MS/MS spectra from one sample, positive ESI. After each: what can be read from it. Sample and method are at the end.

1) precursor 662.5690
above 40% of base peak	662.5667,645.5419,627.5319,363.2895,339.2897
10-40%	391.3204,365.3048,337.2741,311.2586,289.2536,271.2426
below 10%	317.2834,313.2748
DG 38:4, C41H72O5, [M+NH4]+; diacylglycerol by its class-specific fragments. Only the total of carbons and double bonds is known. Eluted at 476 s.
Assigned peaks: 662.5667 = C41H76NO5+ precursor; 645.5419 = C41H73O5+ (loss of NH3); 627.5319 = C41H71O4+ (loss of H2O + NH3); 391.3204 = C25H43O3+; 365.3048 = C23H41O3+; 363.2895 = C23H39O3+; 339.2897 = C21H39O3+; 337.2741 = C21H37O3+; 317.2834 = C22H37O+; 313.2748 = C19H37O3+; 311.2586 = C19H35O3+; 289.2536 = C20H33O+; 271.2426 = C20H31+

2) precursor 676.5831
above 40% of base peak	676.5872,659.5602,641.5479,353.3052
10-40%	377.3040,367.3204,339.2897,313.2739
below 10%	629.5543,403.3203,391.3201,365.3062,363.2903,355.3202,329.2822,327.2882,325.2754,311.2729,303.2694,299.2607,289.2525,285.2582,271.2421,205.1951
Lipid: DG 39:4 (C42H74O5, [M+NH4]+). Eluted at 495 s.
Assigned peaks: 676.5872 = C42H78NO5+ precursor; 659.5602 = C42H75O5+ (loss of NH3); 641.5479 = C42H73O4+ (loss of H2O + NH3); 629.5543 = C41H73O4+ (loss of CH5NO); 403.3203 = C26H43O3+; 391.3201 = C25H43O3+; 377.3040 = C24H41O3+; 367.3204 = C23H43O3+; 365.3062 = C23H41O3+; 363.2903 = C23H39O3+; 355.3202 = C22H43O3+; 353.3052 = C22H41O3+; 339.2897 = C21H39O3+; 329.2822 = C23H37O+; 327.2882 = C20H39O3+; 325.2754 = C20H37O3+; 313.2739 = C19H37O3+; 311.2729 = C23H35+; 303.2694 = C21H35O+; 289.2525 = C20H33O+; 285.2582 = C21H33+; 271.2421 = C20H31+; 205.1951 = C15H25+

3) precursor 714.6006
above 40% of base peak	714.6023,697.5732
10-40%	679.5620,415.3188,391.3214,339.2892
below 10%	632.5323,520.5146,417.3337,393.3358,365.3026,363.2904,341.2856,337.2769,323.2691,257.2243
DG 42:6, C45H76O5, [M+NH4]+; diacylglycerol by its class-specific fragments. Eluted at 495 s.
Assigned peaks: 714.6023 = C45H80NO5+ precursor; 697.5732 = C45H77O5+ (loss of NH3); 679.5620 = C45H75O4+ (loss of H2O + NH3); 417.3337 = C27H45O3+; 415.3188 = C27H43O3+; 393.3358 = C25H45O3+; 391.3214 = C25H43O3+; 365.3026 = C23H41O3+; 363.2904 = C23H39O3+; 341.2856 = C24H37O+; 339.2892 = C21H39O3+; 337.2769 = C24H35N+•

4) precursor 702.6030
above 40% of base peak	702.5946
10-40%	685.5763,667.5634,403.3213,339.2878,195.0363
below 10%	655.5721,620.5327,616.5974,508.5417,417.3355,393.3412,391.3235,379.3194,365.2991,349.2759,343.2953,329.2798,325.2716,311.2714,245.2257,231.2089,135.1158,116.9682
Precursor ion composition C44H80NO5+; no structure assigned. Eluted at 502 s.
Assigned peaks: 702.5946 = C44H80NO5+ precursor; 685.5763 = C44H77O5+ (loss of NH3); 667.5634 = C44H75O4+ (loss of H2O + NH3); 620.5327 = C39H72O5+•; 508.5417 = C34H70NO+ (loss of C10H10O4); 417.3355 = C27H45O3+; 403.3213 = C26H43O3+; 379.3194 = C24H43O3+; 339.2878 = C21H39O3+; 325.2716 = C20H37O3+; 311.2714 = C23H35+; 245.2257 = C18H29+; 231.2089 = C17H27+; 135.1158 = C10H15+

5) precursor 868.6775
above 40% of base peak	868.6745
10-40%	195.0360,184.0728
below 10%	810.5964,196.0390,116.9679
phosphatidylcholine; PC 42:3; C50H94NO8P; [M+H]+. Sum composition; the individual chains are not resolved. Eluted at 503 s.
Assigned peaks: 868.6745 = C50H95NO8P+ precursor; 810.5964 = C46H85NO8P+ (loss of C4H10); 184.0728 = C5H15NO4P+

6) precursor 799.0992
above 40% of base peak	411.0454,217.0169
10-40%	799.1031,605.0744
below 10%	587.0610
Not annotated. Eluted at 505 s.

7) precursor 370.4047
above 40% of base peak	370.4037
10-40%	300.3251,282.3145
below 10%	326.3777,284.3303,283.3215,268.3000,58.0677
The ion is C24H52NO+. Likely class: Organonitrogen compounds. Eluted at 506 s.
Assigned peaks: 370.4037 = C24H52NO+ precursor; 326.3777 = C22H48N+ (loss of C2H4O); 300.3251 = C19H42NO+ (loss of C5H10); 284.3303 = C19H42N+ (loss of C5H10O); 282.3145 = C19H40N+ (loss of C5H12O); 268.3000 = C18H38N+ (loss of C6H14O)

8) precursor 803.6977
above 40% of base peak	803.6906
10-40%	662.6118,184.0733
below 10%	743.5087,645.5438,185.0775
SM 41:0;O2, C46H95N2O6P, [M+H]+; sphingomyelin by its class-specific fragments. Eluted at 508 s.
Assigned peaks: 803.6906 = C46H96N2O6P+ precursor; 184.0733 = C5H15NO4P+

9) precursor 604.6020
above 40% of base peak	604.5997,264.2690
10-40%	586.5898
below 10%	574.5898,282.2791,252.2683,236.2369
The ion is C40H78NO2+. Eluted at 511 s.
Assigned peaks: 604.5997 = C40H78NO2+ precursor; 586.5898 = C40H76NO+ (loss of H2O); 574.5898 = C39H76NO+ (loss of CH2O); 282.2791 = C18H36NO+; 264.2690 = C18H34N+; 252.2683 = C17H34N+; 236.2369 = C16H30N+

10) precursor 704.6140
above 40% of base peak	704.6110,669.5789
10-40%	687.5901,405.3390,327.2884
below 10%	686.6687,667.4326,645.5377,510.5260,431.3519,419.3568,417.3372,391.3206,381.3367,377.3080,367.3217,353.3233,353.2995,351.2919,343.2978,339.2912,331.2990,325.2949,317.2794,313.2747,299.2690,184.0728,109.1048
Lipid: DG 41:4 (C44H78O5, [M+NH4]+). Sum composition; the individual chains are not resolved. Eluted at 517 s.
Assigned peaks: 704.6110 = C44H82NO5+ precursor; 687.5901 = C44H79O5+ (loss of NH3); 669.5789 = C44H77O4+ (loss of H2O + NH3); 510.5260 = C33H68NO2+ (loss of C11H14O3); 431.3519 = C28H47O3+; 417.3372 = C27H45O3+; 405.3390 = C26H45O3+; 391.3206 = C25H43O3+; 381.3367 = C24H45O3+; 377.3080 = C27H39N+•; 367.3217 = C23H43O3+; 343.2978 = C24H39O+; 339.2912 = C21H39O3+; 331.2990 = C23H39O+; 327.2884 = C20H39O3+; 313.2747 = C19H37O3+

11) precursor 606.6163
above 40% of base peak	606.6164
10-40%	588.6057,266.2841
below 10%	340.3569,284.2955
The ion is C40H80NO2+. Likely class: Sphingolipids. Eluted at 519 s.
Assigned peaks: 606.6164 = C40H80NO2+ precursor; 588.6057 = C40H78NO+ (loss of H2O); 340.3569 = C22H46NO+; 284.2955 = C18H38NO+; 266.2841 = C18H36N+

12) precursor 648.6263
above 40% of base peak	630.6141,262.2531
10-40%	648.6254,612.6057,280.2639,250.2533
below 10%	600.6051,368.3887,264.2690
Likely formula C42H81NO3 ([M+H]+, ion C42H82NO3+). Likely class: Sphingolipids. Eluted at 519 s.
Assigned peaks: 648.6254 = C42H82NO3+ precursor; 630.6141 = C42H80NO2+ (loss of H2O); 612.6057 = C42H78NO+ (loss of 2 H2O); 600.6051 = C41H78NO+ (loss of CH4O2); 368.3887 = C24H50NO+; 280.2639 = C18H34NO+; 264.2690 = C18H34N+; 262.2531 = C18H32N+; 250.2533 = C17H32N+

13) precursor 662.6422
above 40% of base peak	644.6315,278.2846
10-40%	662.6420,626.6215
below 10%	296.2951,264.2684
The ion is C43H84NO3+. Likely class: Sphingolipids. Eluted at 521 s.
Assigned peaks: 662.6420 = C43H84NO3+ precursor; 644.6315 = C43H82NO2+ (loss of H2O); 626.6215 = C43H80NO+ (loss of 2 H2O); 296.2951 = C19H38NO+; 278.2846 = C19H36N+; 264.2684 = C18H34N+

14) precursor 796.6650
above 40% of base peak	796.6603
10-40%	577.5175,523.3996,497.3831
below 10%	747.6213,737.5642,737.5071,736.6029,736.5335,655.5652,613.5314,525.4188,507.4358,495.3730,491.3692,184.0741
Likely formula C47H86O8 ([M+NH4]+, ion C47H90NO8+). Likely class: Glycerolipids. Eluted at 522 s.
Assigned peaks: 796.6603 = C47H90NO8+ precursor; 736.6029 = C44H82NO7+ (loss of C3H8O); 577.5175 = C37H69O4+; 523.3996 = C31H55O6+; 497.3831 = C29H53O6+
Ranked candidates for C47H86O8 [M+NH4]+: CCCCCCCCC=CCCCCCCCC(=O)OCC(COC(=O)CCCCCCCCCCCCCCC)OC(=O)CCCCCCCC(=O)OC (in silico), p=10%; CCCCCCCCC=CCCCCCCCC(=O)OC(COC(=O)CCCCCCCCCCCCCCC)COC(=O)CCCCCCCC(=O)OC (in silico), p=8%; something else, p=82%

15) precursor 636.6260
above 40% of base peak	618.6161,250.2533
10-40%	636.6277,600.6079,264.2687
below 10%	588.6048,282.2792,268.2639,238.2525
The ion is C41H82NO3+. Eluted at 527 s.
Assigned peaks: 636.6277 = C41H82NO3+ precursor; 618.6161 = C41H80NO2+ (loss of H2O); 600.6079 = C41H78NO+ (loss of 2 H2O); 588.6048 = C40H78NO+ (loss of CH4O2); 282.2792 = C18H36NO+; 268.2639 = C17H34NO+; 264.2687 = C18H34N+; 250.2533 = C17H32N+; 238.2525 = C16H32N+

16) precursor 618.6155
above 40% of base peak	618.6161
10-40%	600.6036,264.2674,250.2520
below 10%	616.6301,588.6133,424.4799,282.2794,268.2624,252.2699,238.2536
The ion is C41H80NO2+. Likely class: Sphingolipids. Eluted at 529 s.
Assigned peaks: 618.6161 = C41H80NO2+ precursor; 600.6036 = C41H78NO+ (loss of H2O); 282.2794 = C18H36NO+; 268.2624 = C17H34NO+; 264.2674 = C18H34N+; 252.2699 = C17H34N+; 250.2520 = C17H32N+; 238.2536 = C16H32N+

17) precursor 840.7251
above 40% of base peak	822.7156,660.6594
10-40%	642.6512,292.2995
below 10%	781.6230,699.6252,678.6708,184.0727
Likely formula C50H97NO8 ([M+H]+, ion C50H98NO8+). Likely class: Sphingolipids. Eluted at 531 s.
Assigned peaks: 822.7156 = C50H96NO7+ (loss of H2O); 678.6708 = C44H88NO3+ (loss of C6H10O5); 660.6594 = C48H84+•; 642.6512 = C44H84NO+ (loss of C6H14O7); 292.2995 = C20H38N+

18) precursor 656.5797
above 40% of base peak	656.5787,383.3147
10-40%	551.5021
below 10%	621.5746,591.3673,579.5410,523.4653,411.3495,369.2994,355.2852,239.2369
Likely formula C39H74O6 ([M+NH4]+, ion C39H78NO6+). Eluted at 533 s.
Assigned peaks: 656.5787 = C39H78NO6+ precursor; 551.5021 = C35H67O4+ (loss of C4H11NO2); 411.3495 = C25H47O4+; 383.3147 = C23H43O4+; 369.2994 = C22H41O4+; 355.2852 = C21H39O4+; 239.2369 = C16H31O+

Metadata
Source: Homo sapiens
Material: cultured liver cells
Strain: Huh-7
Method: positive mode QTOF
Project: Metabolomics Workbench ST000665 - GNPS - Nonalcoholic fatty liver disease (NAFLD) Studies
